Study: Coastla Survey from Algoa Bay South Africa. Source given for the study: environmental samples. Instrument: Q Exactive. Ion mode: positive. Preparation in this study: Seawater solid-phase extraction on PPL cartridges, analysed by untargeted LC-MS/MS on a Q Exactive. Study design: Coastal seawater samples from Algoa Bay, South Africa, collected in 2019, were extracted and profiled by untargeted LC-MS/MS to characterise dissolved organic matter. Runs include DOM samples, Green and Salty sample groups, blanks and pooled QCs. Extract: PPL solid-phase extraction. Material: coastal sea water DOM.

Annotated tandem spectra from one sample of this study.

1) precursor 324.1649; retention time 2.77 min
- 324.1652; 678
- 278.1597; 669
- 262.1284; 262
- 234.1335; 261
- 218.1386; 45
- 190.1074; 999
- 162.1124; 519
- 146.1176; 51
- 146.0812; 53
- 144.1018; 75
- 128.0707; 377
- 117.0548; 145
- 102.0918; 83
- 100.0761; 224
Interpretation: Composition C13H26NO8+; not identified further. Class: Carboxylic acids and derivatives.
Assigned peaks: 100.0761 = C5H10NO+ | 102.0918 = C5H12NO+ | 117.0548 = C5H9O3+ | 128.0707 = C6H10NO2+ | 144.1018 = C7H14NO2+ | 146.0812 = C6H12NO3+ | 146.1176 = C7H16NO2+ | 162.1124 = C7H16NO3+ | 190.1074 = C8H16NO4+ | 218.1386 = C10H20NO4+ | 234.1335 = C10H20NO5+ loss of C3H6O3 | 262.1284 = C11H20NO6+ loss of C2H6O2 | 278.1597 = C12H24NO6+ loss of CH2O2 | 324.1652 = C13H26NO8+ (precursor)

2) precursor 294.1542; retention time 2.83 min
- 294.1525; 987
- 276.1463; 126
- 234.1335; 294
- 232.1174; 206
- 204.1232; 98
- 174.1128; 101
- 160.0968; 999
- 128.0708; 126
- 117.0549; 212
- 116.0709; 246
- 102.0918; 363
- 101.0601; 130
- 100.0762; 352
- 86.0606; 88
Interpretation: No confident match or formula.

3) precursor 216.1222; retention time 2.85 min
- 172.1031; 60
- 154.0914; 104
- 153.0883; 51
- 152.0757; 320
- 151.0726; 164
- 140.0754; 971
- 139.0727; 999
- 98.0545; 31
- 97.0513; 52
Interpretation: Unknown.

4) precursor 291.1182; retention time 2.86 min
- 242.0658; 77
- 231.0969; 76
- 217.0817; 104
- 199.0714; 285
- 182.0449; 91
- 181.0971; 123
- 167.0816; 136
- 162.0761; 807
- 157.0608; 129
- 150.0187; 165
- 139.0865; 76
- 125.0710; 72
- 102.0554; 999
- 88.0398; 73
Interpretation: C11H19N2O7+; most likely C11H18N2O7 as [M+H]+. No structure assigned. Class: Carboxylic acids and derivatives.
Assigned peaks: 88.0398 = C3H6NO2+ | 102.0554 = C4H8NO2+ | 125.0710 = C6H9N2O+ | 139.0865 = C7H11N2O+ | 150.0187 = C7H4NO3+ | 157.0608 = C6H9N2O3+ | 162.0761 = C6H12NO4+ | 167.0816 = C8H11N2O2+ | 181.0971 = C9H13N2O2+ | 182.0449 = C8H8NO4+ | 199.0714 = C8H11N2O4+ loss of C3H8O3 | 217.0817 = C8H13N2O5+ loss of C3H6O2 | 231.0969 = C9H15N2O5+ loss of C2H4O2 | 242.0658 = C10H12NO6+ loss of CH7NO

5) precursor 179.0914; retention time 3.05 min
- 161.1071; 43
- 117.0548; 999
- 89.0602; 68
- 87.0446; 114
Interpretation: C7H15O5+; most likely C7H14O5 as [M+H]+. No structure assigned.
Assigned peaks: 87.0446 = C4H7O2+ loss of C3H8O3 | 89.0602 = C4H9O2+ loss of C3H6O3 | 117.0548 = C5H9O3+ loss of C2H6O2
Possible structures for C7H14O5 [M+H]+ (probability): 2-(2-hydroxyethoxy)ethyl 2-methoxyacetate, COCC(=O)OCCOCCO: 0.17 | other: 0.83

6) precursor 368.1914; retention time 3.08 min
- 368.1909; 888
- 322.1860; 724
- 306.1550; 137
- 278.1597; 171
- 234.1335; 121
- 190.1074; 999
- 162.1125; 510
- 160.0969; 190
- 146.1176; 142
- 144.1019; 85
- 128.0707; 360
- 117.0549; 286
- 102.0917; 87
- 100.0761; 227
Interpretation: C15H30NO9+; most likely C15H29NO9 as [M+H]+. No structure assigned. Class: Carboxylic acids and derivatives.
Assigned peaks: 100.0761 = C5H10NO+ | 102.0917 = C5H12NO+ | 117.0549 = C5H9O3+ | 128.0707 = C6H10NO2+ | 144.1019 = C7H14NO2+ | 146.1176 = C7H16NO2+ | 160.0969 = C7H14NO3+ | 162.1125 = C7H16NO3+ | 190.1074 = C8H16NO4+ | 234.1335 = C10H20NO5+ | 278.1597 = C12H24NO6+ loss of C3H6O3 | 306.1550 = C13H24NO7+ loss of C2H6O2 | 322.1860 = C14H28NO7+ loss of CH2O2 | 368.1909 = C15H30NO9+ (precursor)

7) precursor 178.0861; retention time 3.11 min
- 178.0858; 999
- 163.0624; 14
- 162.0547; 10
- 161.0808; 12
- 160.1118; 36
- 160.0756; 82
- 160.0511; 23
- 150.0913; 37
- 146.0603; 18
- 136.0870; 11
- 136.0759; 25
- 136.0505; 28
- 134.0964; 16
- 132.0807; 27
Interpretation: Composition C10H12NO2+; not identified further.
Assigned peaks: 132.0807 = C9H10N+ loss of CH2O2 | 134.0964 = C9H12N+ loss of CO2 | 136.0759 = C8H10NO+ loss of C2H2O | 146.0603 = C9H8NO+ loss of CH4O | 150.0913 = C9H12NO+ loss of CO | 160.0511 = C10H8O2+• | 160.0756 = C10H10NO+ loss of H2O | 162.0547 = C9H8NO2+ loss of CH4 | 163.0624 = C9H9NO2+• | 178.0858 = C10H12NO2+ (precursor)

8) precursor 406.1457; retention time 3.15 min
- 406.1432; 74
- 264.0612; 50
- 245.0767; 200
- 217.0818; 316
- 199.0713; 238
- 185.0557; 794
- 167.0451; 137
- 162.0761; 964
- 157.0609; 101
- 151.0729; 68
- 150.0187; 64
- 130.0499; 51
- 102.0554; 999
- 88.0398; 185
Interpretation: C15H24N3O10+; most likely C15H23N3O10 as [M+H]+. No structure assigned. Class: Polypeptides.
Assigned peaks: 88.0398 = C3H6NO2+ | 102.0554 = C4H8NO2+ | 130.0499 = C5H8NO3+ | 150.0187 = C7H4NO3+ | 157.0609 = C6H9N2O3+ | 162.0761 = C6H12NO4+ | 167.0451 = C7H7N2O3+ | 185.0557 = C7H9N2O4+ | 199.0713 = C8H11N2O4+ | 217.0818 = C8H13N2O5+ | 245.0767 = C9H13N2O6+ | 406.1432 = C15H24N3O10+ (precursor)

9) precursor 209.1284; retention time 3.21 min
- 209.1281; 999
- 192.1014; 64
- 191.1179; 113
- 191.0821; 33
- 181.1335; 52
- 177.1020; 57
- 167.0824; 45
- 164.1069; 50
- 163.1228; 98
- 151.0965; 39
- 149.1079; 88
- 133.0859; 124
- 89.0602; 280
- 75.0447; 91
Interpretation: Composition C11H17N2O2+; not identified further.
Assigned peaks: 75.0447 = C3H7O2+ | 149.1079 = C9H13N2+ loss of C2H4O2 | 163.1228 = C10H15N2+ loss of CH2O2 | 164.1069 = C10H14NO+ loss of CH3NO | 167.0824 = C8H11N2O2+ loss of C3H6 | 177.1020 = C10H13N2O+ loss of CH4O | 181.1335 = C10H17N2O+ loss of CO | 191.1179 = C11H15N2O+ loss of H2O | 192.1014 = C11H14NO2+ loss of NH3 | 209.1281 = C11H17N2O2+ (precursor)

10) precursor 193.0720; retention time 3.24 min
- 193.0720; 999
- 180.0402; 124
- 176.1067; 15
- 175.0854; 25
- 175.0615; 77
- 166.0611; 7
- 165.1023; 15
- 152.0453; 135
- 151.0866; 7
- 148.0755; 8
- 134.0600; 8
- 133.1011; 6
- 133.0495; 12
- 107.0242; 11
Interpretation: Composition C8H9N4O2+; not identified further.
Assigned peaks: 107.0242 = C5H3N2O+ loss of C3H6N2O | 152.0453 = C6H6N3O2+ loss of C2H3N | 166.0611 = C7H8N3O2+ loss of HCN | 175.0615 = C8H7N4O+ loss of H2O | 193.0720 = C8H9N4O2+ (precursor)

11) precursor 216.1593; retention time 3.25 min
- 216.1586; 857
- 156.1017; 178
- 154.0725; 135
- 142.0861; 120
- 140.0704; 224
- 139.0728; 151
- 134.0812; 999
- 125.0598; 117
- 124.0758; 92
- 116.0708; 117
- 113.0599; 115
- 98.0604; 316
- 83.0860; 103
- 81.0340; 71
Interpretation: C11H22NO3+; most likely C11H21NO3 as [M+H]+. No structure assigned.
Assigned peaks: 81.0340 = C5H5O+ | 83.0860 = C6H11+ | 98.0604 = C5H8NO+ | 113.0599 = C6H9O2+ | 116.0708 = C5H10NO2+ | 134.0812 = C5H12NO3+ loss of C6H10 | 142.0861 = C7H12NO2+ loss of C4H10O | 156.1017 = C8H14NO2+ loss of C3H8O | 216.1586 = C11H22NO3+ (precursor)

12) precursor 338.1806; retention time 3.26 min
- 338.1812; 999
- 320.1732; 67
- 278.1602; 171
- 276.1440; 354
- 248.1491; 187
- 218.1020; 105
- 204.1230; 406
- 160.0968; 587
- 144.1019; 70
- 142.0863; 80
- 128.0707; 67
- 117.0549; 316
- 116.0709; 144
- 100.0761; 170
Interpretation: C14H28NO8+; most likely C14H27NO8 as [M+H]+. No structure assigned. Class: Carboxylic acids and derivatives.
Assigned peaks: 100.0761 = C5H10NO+ | 116.0709 = C5H10NO2+ | 117.0549 = C5H9O3+ | 128.0707 = C6H10NO2+ | 142.0863 = C7H12NO2+ | 144.1019 = C7H14NO2+ | 160.0968 = C7H14NO3+ | 204.1230 = C9H18NO4+ | 218.1020 = C9H16NO5+ | 248.1491 = C11H22NO5+ loss of C3H6O3 | 276.1440 = C12H22NO6+ loss of C2H6O2 | 278.1602 = C12H24NO6+ loss of C2H4O2 | 338.1812 = C14H28NO8+ (precursor)

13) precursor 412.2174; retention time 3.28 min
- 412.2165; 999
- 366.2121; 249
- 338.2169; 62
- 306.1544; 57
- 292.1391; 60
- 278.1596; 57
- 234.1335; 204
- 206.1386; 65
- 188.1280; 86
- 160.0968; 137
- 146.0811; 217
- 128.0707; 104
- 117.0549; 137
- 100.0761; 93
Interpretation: C17H34NO10+; most likely C17H33NO10 as [M+H]+. No structure assigned.
Assigned peaks: 100.0761 = C5H10NO+ | 117.0549 = C5H9O3+ | 128.0707 = C6H10NO2+ | 146.0811 = C6H12NO3+ | 160.0968 = C7H14NO3+ | 188.1280 = C9H18NO3+ | 206.1386 = C9H20NO4+ | 234.1335 = C10H20NO5+ | 278.1596 = C12H24NO6+ | 292.1391 = C12H22NO7+ | 306.1544 = C13H24NO7+ | 338.2169 = C15H32NO7+ loss of C2H2O3 | 366.2121 = C16H32NO8+ loss of CH2O2 | 412.2165 = C17H34NO10+ (precursor)

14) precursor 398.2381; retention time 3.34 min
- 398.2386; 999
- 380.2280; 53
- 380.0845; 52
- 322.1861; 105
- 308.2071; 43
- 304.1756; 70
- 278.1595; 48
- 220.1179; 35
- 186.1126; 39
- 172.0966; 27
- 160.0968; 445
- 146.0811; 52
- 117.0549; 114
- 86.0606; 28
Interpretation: Ion formula probably C17H36NO9+. Class: Carboxylic acids and derivatives.
Assigned peaks: 86.0606 = C4H8NO+ | 117.0549 = C5H9O3+ | 146.0811 = C6H12NO3+ | 160.0968 = C7H14NO3+ | 172.0966 = C8H14NO3+ | 186.1126 = C9H16NO3+ | 220.1179 = C9H18NO5+ | 278.1595 = C12H24NO6+ | 304.1756 = C14H26NO6+ loss of C3H10O3 | 308.2071 = C14H30NO6+ loss of C3H6O3 | 322.1861 = C14H28NO7+ loss of C3H8O2 | 380.2280 = C17H34NO8+ loss of H2O | 398.2386 = C17H36NO9+ (precursor)

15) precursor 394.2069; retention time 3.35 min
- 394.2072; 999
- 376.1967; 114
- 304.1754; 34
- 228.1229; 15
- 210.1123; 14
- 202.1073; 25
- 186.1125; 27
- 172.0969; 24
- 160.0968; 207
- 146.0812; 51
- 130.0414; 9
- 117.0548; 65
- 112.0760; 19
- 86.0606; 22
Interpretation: Composition C17H32NO9+; not identified further. This ion alone may not settle the call.
Assigned peaks: 86.0606 = C4H8NO+ | 112.0760 = C6H10NO+ | 117.0548 = C5H9O3+ | 146.0812 = C6H12NO3+ | 160.0968 = C7H14NO3+ | 172.0969 = C8H14NO3+ | 186.1125 = C9H16NO3+ | 202.1073 = C9H16NO4+ | 210.1123 = C11H16NO3+ | 228.1229 = C11H18NO4+ | 304.1754 = C14H26NO6+ loss of C3H6O3 | 376.1967 = C17H30NO8+ loss of H2O | 394.2072 = C17H32NO9+ (precursor)

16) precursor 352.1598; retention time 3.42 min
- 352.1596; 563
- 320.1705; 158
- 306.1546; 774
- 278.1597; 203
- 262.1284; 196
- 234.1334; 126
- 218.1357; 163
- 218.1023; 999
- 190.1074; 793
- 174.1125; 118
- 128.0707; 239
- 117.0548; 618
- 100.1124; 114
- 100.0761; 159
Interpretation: C14H26NO9+; most likely C14H25NO9 as [M+H]+. No structure assigned. Class: Carboxylic acids and derivatives.
Assigned peaks: 100.0761 = C5H10NO+ | 100.1124 = C6H14N+ | 117.0548 = C5H9O3+ | 128.0707 = C6H10NO2+ | 174.1125 = C8H16NO3+ | 190.1074 = C8H16NO4+ | 218.1023 = C9H16NO5+ | 234.1334 = C10H20NO5+ | 262.1284 = C11H20NO6+ loss of C3H6O3 | 278.1597 = C12H24NO6+ loss of C2H2O3 | 306.1546 = C13H24NO7+ loss of CH2O2 | 352.1596 = C14H26NO9+ (precursor)

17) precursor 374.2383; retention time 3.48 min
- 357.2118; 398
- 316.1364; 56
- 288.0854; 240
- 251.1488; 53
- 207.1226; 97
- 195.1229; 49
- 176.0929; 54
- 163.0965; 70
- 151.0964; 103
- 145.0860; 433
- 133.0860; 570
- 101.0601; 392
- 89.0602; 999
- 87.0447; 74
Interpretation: C15H36NO9+; most likely C15H32O9 as [M+NH4]+. No structure assigned. Class: Glycerolipids.
Assigned peaks: 87.0447 = C4H7O2+ | 89.0602 = C4H9O2+ | 101.0601 = C5H9O2+ | 133.0860 = C6H13O3+ | 145.0860 = C7H13O3+ | 151.0964 = C6H15O4+ | 163.0965 = C7H15O4+ | 195.1229 = C8H19O5+ | 357.2118 = C15H33O9+ loss of NH3
Possible structures for C15H32O9 [M+NH4]+ (probability): 1,3-bis[2-[2-(2-hydroxyethoxy)ethoxy]ethoxy]propan-2-ol, OCCOCCOCCOCC(O)COCCOCCOCCO: 0.32 | OCCOCCOCC(COCCOCCO)OCCOCCO: 0.07 | OCCOCCOCCOCCOCCOCCOCC(O)CO: 0.04 | other: 0.57

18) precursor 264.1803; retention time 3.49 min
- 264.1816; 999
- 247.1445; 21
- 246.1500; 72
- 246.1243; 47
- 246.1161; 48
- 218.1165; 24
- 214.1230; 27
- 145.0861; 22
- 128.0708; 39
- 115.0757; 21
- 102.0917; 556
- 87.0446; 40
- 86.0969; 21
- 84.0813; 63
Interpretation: Composition C12H26NO5+; not identified further.
Assigned peaks: 84.0813 = C5H10N+ | 87.0446 = C4H7O2+ | 102.0917 = C5H12NO+ | 128.0708 = C6H10NO2+ | 264.1816 = C12H26NO5+ (precursor)

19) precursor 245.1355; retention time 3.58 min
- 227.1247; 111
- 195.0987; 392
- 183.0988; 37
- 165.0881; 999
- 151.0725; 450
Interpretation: C8H17N6O3+; most likely C8H16N6O3 as [M+H]+. No structure assigned.
Assigned peaks: 165.0881 = C6H9N6+ loss of C2H8O3 | 195.0987 = C7H11N6O+ loss of CH6O2 | 227.1247 = C8H15N6O2+ loss of H2O
Possible structures for C8H16N6O3 [M+H]+ (probability): COCNc1nc(NCO)nc(NCOC)n1: 0.30 | COCN(COC)c1nc(N)nc(NCO)n1: 0.18 | other: 0.52

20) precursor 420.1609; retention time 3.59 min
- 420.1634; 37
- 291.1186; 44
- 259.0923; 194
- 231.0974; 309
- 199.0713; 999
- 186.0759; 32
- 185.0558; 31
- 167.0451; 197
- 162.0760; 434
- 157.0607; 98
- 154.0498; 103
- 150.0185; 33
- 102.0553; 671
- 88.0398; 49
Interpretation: C16H26N3O10+; most likely C16H25N3O10 as [M+H]+. No structure assigned.
Assigned peaks: 88.0398 = C3H6NO2+ | 102.0553 = C4H8NO2+ | 154.0498 = C7H8NO3+ | 157.0607 = C6H9N2O3+ | 162.0760 = C6H12NO4+ | 167.0451 = C7H7N2O3+ | 199.0713 = C8H11N2O4+ | 231.0974 = C9H15N2O5+ | 259.0923 = C10H15N2O6+ | 291.1186 = C11H19N2O7+ | 420.1634 = C16H26N3O10+ (precursor)

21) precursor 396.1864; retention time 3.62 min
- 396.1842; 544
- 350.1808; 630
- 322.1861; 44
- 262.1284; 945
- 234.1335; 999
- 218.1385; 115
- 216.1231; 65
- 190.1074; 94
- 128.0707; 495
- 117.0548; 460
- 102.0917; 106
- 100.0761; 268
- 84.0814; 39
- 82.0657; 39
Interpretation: Composition C16H30NO10+; not identified further. Class: Carboxylic acids and derivatives.
Assigned peaks: 100.0761 = C5H10NO+ | 102.0917 = C5H12NO+ | 117.0548 = C5H9O3+ | 128.0707 = C6H10NO2+ | 190.1074 = C8H16NO4+ | 216.1231 = C10H18NO4+ | 218.1385 = C10H20NO4+ | 234.1335 = C10H20NO5+ | 262.1284 = C11H20NO6+ | 322.1861 = C14H28NO7+ loss of C2H2O3 | 350.1808 = C15H28NO8+ loss of CH2O2 | 396.1842 = C16H30NO10+ (precursor)

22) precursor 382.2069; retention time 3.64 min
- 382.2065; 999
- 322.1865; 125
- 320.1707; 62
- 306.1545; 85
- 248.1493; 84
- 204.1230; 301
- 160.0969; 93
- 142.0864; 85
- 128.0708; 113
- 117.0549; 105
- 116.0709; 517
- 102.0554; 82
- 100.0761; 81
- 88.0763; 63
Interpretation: C16H32NO9+; most likely C16H31NO9 as [M+H]+. No structure assigned.
Assigned peaks: 88.0763 = C4H10NO+ | 100.0761 = C5H10NO+ | 102.0554 = C4H8NO2+ | 116.0709 = C5H10NO2+ | 117.0549 = C5H9O3+ | 128.0708 = C6H10NO2+ | 142.0864 = C7H12NO2+ | 160.0969 = C7H14NO3+ | 204.1230 = C9H18NO4+ | 248.1493 = C11H22NO5+ | 306.1545 = C13H24NO7+ loss of C3H8O2 | 320.1707 = C14H26NO7+ loss of C2H6O2 | 322.1865 = C14H28NO7+ loss of C2H4O2 | 382.2065 = C16H32NO9+ (precursor)

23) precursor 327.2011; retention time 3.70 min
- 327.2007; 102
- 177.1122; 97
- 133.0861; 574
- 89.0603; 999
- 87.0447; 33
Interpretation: heptaethylene glycol, OCCOCCOCCOCCOCCOCCOCCO; C14H30O8, [M+H]+. No standard was run. Class: Organooxygen compounds.
Assigned peaks: 89.0603 = C4H9O2+ from *CCOCCO | 133.0861 = C6H13O3+ from *CCOCCOCCO | 177.1122 = C8H17O4+ from *CCOCCOCCOCCO | 327.2007 = C14H31O8+ (precursor)
Possible structures for C14H30O8 [M+H]+ (probability): heptaethylene glycol, OCCOCCOCCOCCOCCOCCOCCO: 0.98 | other: 0.02

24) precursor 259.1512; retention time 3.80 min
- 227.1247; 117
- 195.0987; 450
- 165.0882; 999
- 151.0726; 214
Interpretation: C9H19N6O3+; most likely C9H18N6O3 as [M+H]+. No structure assigned. Class: Triazines.
Assigned peaks: 165.0882 = C6H9N6+ loss of C3H10O3 | 195.0987 = C7H11N6O+ loss of C2H8O2 | 227.1247 = C8H15N6O2+ loss of CH4O
Possible structures for C9H18N6O3 [M+H]+ (probability): COCNc1nc(NCOC)nc(NCOC)n1: 0.45 | COCNc1nc(N)nc(N(COC)COC)n1: 0.24 | other: 0.31

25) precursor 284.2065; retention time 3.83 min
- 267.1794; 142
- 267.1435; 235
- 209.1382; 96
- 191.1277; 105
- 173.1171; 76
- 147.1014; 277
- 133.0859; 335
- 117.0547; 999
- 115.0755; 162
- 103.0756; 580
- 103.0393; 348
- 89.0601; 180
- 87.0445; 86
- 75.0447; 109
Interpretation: C12H30NO6+; most likely C12H26O6 as [M+NH4]+. No structure assigned.
Assigned peaks: 75.0447 = C3H7O2+ | 87.0445 = C4H7O2+ | 89.0601 = C4H9O2+ | 103.0393 = C4H7O3+ | 103.0756 = C5H11O2+ | 115.0755 = C6H11O2+ | 117.0547 = C5H9O3+ | 133.0859 = C6H13O3+ | 147.1014 = C7H15O3+ | 173.1171 = C9H17O3+ | 191.1277 = C9H19O4+ loss of C3H11NO2 | 209.1382 = C9H21O5+ loss of C3H9NO | 267.1794 = C12H27O6+ loss of NH3

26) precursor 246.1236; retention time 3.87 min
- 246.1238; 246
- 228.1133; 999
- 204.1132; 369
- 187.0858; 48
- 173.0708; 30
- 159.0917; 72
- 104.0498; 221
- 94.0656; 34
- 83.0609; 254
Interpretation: Level 2: 4-Acetamidoantipyrine | C13H15N3O2 | [M+H]+ | N(C(C)=O)c1c(C)n(C)n(-c2ccccc2)c1=O. (Organoheterocyclic compounds > Azoles).
Assigned peaks: 83.0609 = C4H7N2+ | 94.0656 = C6H8N+ | 104.0498 = C7H6N+ | 159.0917 = C10H11N2+ loss of C3H5NO2 | 173.0708 = C10H9N2O+ loss of C3H7NO | 187.0858 = C11H11N2O+ from *c1c(C)n(C)n(-c2ccccc2)c1=O | 204.1132 = C11H14N3O+ loss of C2H2O | 228.1133 = C13H14N3O+ loss of H2O | 246.1238 = C13H16N3O2+ (precursor)

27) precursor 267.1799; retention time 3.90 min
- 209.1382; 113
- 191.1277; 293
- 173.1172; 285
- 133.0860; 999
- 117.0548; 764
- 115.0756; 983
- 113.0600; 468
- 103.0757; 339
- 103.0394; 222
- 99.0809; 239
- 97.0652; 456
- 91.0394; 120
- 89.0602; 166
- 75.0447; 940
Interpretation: Composition C12H27O6+; not identified further.
Assigned peaks: 75.0447 = C3H7O2+ | 89.0602 = C4H9O2+ | 91.0394 = C3H7O3+ | 97.0652 = C6H9O+ | 99.0809 = C6H11O+ | 103.0394 = C4H7O3+ | 103.0757 = C5H11O2+ | 113.0600 = C6H9O2+ | 115.0756 = C6H11O2+ | 117.0548 = C5H9O3+ | 133.0860 = C6H13O3+ | 173.1172 = C9H17O3+ loss of C3H10O3 | 191.1277 = C9H19O4+ loss of C3H8O2 | 209.1382 = C9H21O5+ loss of C3H6O

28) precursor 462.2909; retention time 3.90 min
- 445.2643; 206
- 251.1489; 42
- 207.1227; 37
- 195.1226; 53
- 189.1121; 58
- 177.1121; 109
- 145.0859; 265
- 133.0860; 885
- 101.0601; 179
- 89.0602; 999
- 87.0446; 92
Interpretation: C19H44NO11+; most likely C19H40O11 as [M+NH4]+. No structure assigned. Class: Glycerolipids.
Assigned peaks: 87.0446 = C4H7O2+ | 89.0602 = C4H9O2+ | 101.0601 = C5H9O2+ | 133.0860 = C6H13O3+ | 145.0859 = C7H13O3+ | 177.1121 = C8H17O4+ | 189.1121 = C9H17O4+ | 195.1226 = C8H19O5+ | 251.1489 = C11H23O6+ | 445.2643 = C19H41O11+ loss of NH3
Possible structures for C19H40O11 [M+NH4]+ (probability): OCCOCCOCCOCCOCC(O)COCCOCCOCCOCCO (in silico): 0.06 | OCCOCCOCCOCCOCCOCC(O)COCCOCCOCCO (in silico): 0.05 | other: 0.89

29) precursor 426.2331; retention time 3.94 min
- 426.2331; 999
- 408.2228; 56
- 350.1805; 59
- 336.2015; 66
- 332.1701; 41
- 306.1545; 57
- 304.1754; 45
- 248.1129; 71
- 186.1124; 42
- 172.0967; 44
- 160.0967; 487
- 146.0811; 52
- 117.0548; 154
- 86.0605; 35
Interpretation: Ion formula probably C18H36NO10+.
Assigned peaks: 86.0605 = C4H8NO+ | 117.0548 = C5H9O3+ | 146.0811 = C6H12NO3+ | 160.0967 = C7H14NO3+ | 172.0967 = C8H14NO3+ | 186.1124 = C9H16NO3+ | 248.1129 = C10H18NO6+ | 304.1754 = C14H26NO6+ | 306.1545 = C13H24NO7+ | 332.1701 = C15H26NO7+ loss of C3H10O3 | 336.2015 = C15H30NO7+ loss of C3H6O3 | 350.1805 = C15H28NO8+ loss of C3H8O2 | 408.2228 = C18H34NO9+ loss of H2O | 426.2331 = C18H36NO10+ (precursor)

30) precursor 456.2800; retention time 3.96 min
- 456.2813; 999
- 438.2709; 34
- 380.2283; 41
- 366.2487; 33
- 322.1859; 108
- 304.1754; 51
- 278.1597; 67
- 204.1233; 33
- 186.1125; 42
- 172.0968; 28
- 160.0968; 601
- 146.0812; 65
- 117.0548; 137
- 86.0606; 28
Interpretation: Ion formula probably C20H42NO10+.
Assigned peaks: 86.0606 = C4H8NO+ | 117.0548 = C5H9O3+ | 146.0812 = C6H12NO3+ | 160.0968 = C7H14NO3+ | 172.0968 = C8H14NO3+ | 186.1125 = C9H16NO3+ | 204.1233 = C9H18NO4+ | 278.1597 = C12H24NO6+ | 322.1859 = C14H28NO7+ | 366.2487 = C17H36NO7+ loss of C3H6O3 | 380.2283 = C17H34NO8+ loss of C3H8O2 | 438.2709 = C20H40NO9+ loss of H2O | 456.2813 = C20H42NO10+ (precursor)

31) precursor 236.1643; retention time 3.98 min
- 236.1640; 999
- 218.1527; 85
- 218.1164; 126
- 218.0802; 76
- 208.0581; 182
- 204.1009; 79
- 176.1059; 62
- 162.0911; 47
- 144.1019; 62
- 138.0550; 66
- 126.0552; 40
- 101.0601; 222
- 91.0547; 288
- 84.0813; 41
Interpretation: Composition C14H22NO2+; not identified further.
Assigned peaks: 84.0813 = C5H10N+ | 91.0547 = C7H7+ | 101.0601 = C5H9O2+ | 126.0552 = C6H8NO2+ | 138.0550 = C7H8NO2+ loss of C7H14 | 144.1019 = C7H14NO2+ loss of C7H8 | 162.0911 = C10H12NO+ loss of C4H10O | 236.1640 = C14H22NO2+ (precursor)
Possible structures for C14H21NO2 [M+H]+ (probability): 5-(1-phenylpropan-2-ylamino)pentanoic acid, CC(Cc1ccccc1)NCCCCC(=O)O: 0.09 | 3-methyl-2-(1-phenylpropan-2-ylamino)butanoic acid, CC(Cc1ccccc1)NC(C(=O)O)C(C)C: 0.04 | other: 0.87

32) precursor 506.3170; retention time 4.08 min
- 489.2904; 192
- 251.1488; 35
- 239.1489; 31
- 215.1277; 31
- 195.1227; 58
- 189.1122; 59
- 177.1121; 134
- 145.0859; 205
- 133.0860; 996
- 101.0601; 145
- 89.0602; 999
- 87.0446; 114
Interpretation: C21H48NO12+; most likely C21H44O12 as [M+NH4]+. No structure assigned.
Assigned peaks: 87.0446 = C4H7O2+ | 89.0602 = C4H9O2+ | 101.0601 = C5H9O2+ | 133.0860 = C6H13O3+ | 145.0859 = C7H13O3+ | 177.1121 = C8H17O4+ | 189.1122 = C9H17O4+ | 195.1227 = C8H19O5+ | 489.2904 = C21H45O12+ loss of NH3
Possible structures for C21H44O12 [M+NH4]+ (probability): OCCOCCOCCOCCOCCOCC(O)COCCOCCOCCOCCO (in silico): 0.06 | OCCOCCOCCOCCOCCOCCOCC(O)COCCOCCOCCO (in silico): 0.06 | other: 0.88

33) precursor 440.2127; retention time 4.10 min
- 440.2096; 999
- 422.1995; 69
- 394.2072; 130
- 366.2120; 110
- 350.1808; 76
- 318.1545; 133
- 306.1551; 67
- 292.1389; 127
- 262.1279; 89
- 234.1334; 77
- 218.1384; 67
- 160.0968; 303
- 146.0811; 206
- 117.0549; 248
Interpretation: Not annotated.
